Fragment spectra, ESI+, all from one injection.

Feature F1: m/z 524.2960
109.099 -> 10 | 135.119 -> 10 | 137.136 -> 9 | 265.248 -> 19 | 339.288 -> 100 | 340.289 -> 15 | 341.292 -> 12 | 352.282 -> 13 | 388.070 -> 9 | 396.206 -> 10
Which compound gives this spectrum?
Ion formula C24H47NO9P+; adduct and structure open. Estimated probability 0.92. RT = 405 s.
Annotated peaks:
  339.288: C21H39O3+
  396.206: C21H33O5P+•

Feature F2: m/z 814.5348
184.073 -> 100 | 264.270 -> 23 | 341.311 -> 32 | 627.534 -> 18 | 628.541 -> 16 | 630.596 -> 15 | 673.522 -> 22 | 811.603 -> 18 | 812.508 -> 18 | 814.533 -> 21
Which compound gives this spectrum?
The ion is best explained as C47H77NO8P+. RT = 455 s.
Annotated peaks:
  184.073: C5H15NO4P+
  264.270: C18H34N+
  627.534: C41H71O4+
  630.596: C45H76N+
  673.522: C45H69O4+
  814.533: C47H77NO8P+ (precursor)

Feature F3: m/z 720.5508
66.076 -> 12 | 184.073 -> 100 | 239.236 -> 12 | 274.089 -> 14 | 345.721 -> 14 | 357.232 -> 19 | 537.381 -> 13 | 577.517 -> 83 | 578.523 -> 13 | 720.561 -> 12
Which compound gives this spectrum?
Tentative composition C39H79NO8P+. Class: Glycerophospholipids. Estimated probability 0.81. RT = 494 s.
Annotated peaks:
  184.073: C5H15NO4P+
  239.236: C16H31O+
  577.517: C37H69O4+
  720.561: C39H79NO8P+ (precursor)

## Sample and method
Species: Mus musculus
Instrument: maXis
Sample: method: extraction methanol-water (1:1); C18 positive ESI; sex: female; health: healthy; extract: methanol-water (1:1); genotype: germ free
Title: 3D Germ Free and Specific Pathogen Free Mice
Repository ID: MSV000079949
